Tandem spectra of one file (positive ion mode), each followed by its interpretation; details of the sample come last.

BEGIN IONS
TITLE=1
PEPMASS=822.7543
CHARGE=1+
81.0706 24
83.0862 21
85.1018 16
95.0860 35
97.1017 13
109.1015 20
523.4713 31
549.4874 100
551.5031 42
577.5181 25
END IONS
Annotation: [M+NH4]+ of TG 48:1, C51H96O6 (rule-based lipid annotation). Sum composition; the individual chains are not resolved. Retention 31.5 min.
Peak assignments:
m/z 109.1015 C8H13+
m/z 97.1017 C7H13+
m/z 95.0860 C7H11+
m/z 85.1018 C6H13+
m/z 83.0862 C6H11+
m/z 81.0706 C6H9+

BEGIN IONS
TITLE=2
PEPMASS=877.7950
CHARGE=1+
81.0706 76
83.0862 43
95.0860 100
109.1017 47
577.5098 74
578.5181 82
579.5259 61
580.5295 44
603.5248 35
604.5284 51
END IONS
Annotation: The ion is C54H105N2O6+. Another ion of the same compound would help confirm this. Estimated probability 0.90. Retention 31.7 min.
Peak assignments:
m/z 603.5248 C38H69NO4+•
m/z 578.5181 C36H68NO4+
m/z 577.5098 C36H67NO4+•
m/z 109.1017 C8H13+
m/z 95.0860 C7H11+
m/z 83.0862 C6H11+
m/z 81.0706 C6H9+

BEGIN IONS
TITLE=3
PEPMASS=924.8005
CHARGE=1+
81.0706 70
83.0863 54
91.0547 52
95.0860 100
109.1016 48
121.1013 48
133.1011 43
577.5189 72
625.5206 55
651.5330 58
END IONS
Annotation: [M+NH4]+ of TG 56:6, C59H102O6 (rule-based lipid annotation). Retention 31.3 min.
Peak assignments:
m/z 625.5206 C41H69O4+
m/z 133.1011 C10H13+
m/z 121.1013 C9H13+
m/z 109.1016 C8H13+
m/z 95.0860 C7H11+
m/z 91.0547 C7H7+
m/z 83.0863 C6H11+
m/z 81.0706 C6H9+

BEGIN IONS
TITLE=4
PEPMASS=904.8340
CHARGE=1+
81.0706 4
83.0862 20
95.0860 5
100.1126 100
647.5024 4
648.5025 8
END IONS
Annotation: The ion is C57H110NO6+. Estimated probability 0.93. Retention 31.5 min.
Peak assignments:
m/z 95.0860 C7H11+
m/z 83.0862 C6H11+

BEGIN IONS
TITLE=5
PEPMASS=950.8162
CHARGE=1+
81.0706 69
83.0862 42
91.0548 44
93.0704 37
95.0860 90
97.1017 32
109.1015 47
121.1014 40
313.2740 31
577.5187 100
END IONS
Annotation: Level 3: TG 58:7 | C61H104O6 | [M+NH4]+. Retention 31.4 min.
Peak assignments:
m/z 313.2740 C19H37O3+
m/z 121.1014 C9H13+
m/z 109.1015 C8H13+
m/z 97.1017 C7H13+
m/z 95.0860 C7H11+
m/z 93.0704 C7H9+
m/z 91.0548 C7H7+
m/z 83.0862 C6H11+
m/z 81.0706 C6H9+

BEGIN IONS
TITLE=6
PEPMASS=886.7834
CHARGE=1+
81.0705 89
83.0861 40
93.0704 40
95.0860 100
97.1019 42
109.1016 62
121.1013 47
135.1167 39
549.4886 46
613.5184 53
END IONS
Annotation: Lipid: TG 53:4 (C56H100O6, [M+NH4]+). Retention 31.3 min.
Peak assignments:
m/z 549.4886 C35H65O4+
m/z 135.1167 C10H15+
m/z 121.1013 C9H13+
m/z 109.1016 C8H13+
m/z 97.1019 C7H13+
m/z 95.0860 C7H11+
m/z 93.0704 C7H9+
m/z 83.0861 C6H11+
m/z 81.0705 C6H9+

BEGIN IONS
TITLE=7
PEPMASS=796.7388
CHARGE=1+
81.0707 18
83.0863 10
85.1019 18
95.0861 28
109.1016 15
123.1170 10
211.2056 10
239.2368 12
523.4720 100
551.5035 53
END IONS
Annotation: Lipid: TG 46:0 (C49H94O6, [M+NH4]+). Retention 31.7 min.
Peak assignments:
m/z 211.2056 C14H27O+
m/z 123.1170 C9H15+
m/z 109.1016 C8H13+
m/z 95.0861 C7H11+
m/z 85.1019 C6H13+
m/z 83.0863 C6H11+
m/z 81.0707 C6H9+

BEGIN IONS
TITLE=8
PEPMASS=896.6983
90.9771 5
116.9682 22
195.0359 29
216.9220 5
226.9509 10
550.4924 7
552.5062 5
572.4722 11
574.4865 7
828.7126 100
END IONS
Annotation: Unassigned. Retention 31.8 min.

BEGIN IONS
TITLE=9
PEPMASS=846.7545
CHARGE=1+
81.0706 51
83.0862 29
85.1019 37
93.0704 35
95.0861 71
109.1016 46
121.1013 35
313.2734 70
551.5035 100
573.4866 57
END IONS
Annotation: [M+NH4]+ of TG 50:3, C53H96O6 (rule-based lipid annotation). Retention 31.3 min.
Peak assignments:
m/z 121.1013 C9H13+
m/z 109.1016 C8H13+
m/z 95.0861 C7H11+
m/z 93.0704 C7H9+
m/z 85.1019 C6H13+
m/z 83.0862 C6H11+
m/z 81.0706 C6H9+

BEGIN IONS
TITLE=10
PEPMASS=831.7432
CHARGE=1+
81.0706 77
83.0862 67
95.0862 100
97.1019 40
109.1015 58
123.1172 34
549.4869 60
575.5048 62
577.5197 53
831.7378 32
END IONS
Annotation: C53H99O6+; most likely C53H98O6 as [M+H]+. No structure assigned. Likely class: Glycerolipids. Estimated probability 0.97. Retention 31.3 min.
Peak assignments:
m/z 831.7378 C53H99O6+ (precursor)
m/z 577.5197 C37H69O4+
m/z 575.5048 C37H67O4+
m/z 123.1172 C9H15+
m/z 109.1015 C8H13+
m/z 97.1019 C7H13+
m/z 95.0862 C7H11+
m/z 83.0862 C6H11+
m/z 81.0706 C6H9+

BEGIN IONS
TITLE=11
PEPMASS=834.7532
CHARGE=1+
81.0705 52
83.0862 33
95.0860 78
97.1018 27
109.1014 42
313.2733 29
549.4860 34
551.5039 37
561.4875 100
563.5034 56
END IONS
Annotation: Lipid: TG 49:2 (C52H96O6, [M+NH4]+). Retention 31.4 min.
Peak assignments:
m/z 551.5039 C35H67O4+
m/z 109.1014 C8H13+
m/z 97.1018 C7H13+
m/z 95.0860 C7H11+
m/z 83.0862 C6H11+
m/z 81.0705 C6H9+

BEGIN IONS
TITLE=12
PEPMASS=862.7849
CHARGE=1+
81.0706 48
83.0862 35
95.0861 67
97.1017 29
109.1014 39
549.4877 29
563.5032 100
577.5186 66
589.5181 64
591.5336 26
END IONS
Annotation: [M+NH4]+ of TG 51:2, C54H100O6 (rule-based lipid annotation). Sum composition; the individual chains are not resolved. Retention 31.8 min.
Peak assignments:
m/z 109.1014 C8H13+
m/z 97.1017 C7H13+
m/z 95.0861 C7H11+
m/z 83.0862 C6H11+
m/z 81.0706 C6H9+

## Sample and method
Sample origin: Homo sapiens
MS platform: Exactive (Thermo Scientific)
Preparation in this study: Lipids extracted from cells, resuspended in chloroform/methanol 2:1; Ultimate 3000 UHPLC, Accucore C18 reverse phase column, Q Exactive Orbitrap, positive ESI, m/z 250-1800.
Study design: Human hepatoma HepG2 cells were treated with palmitate to model lipotoxicity and selective insulin resistance. Lipid profiles of untreated and palmitate-treated cells were compared by LC-MS lipidomics.
Treatment: palmitate
Extract: chloroform/methanol
Material: hepatoma cells
Strain: HepG2
Data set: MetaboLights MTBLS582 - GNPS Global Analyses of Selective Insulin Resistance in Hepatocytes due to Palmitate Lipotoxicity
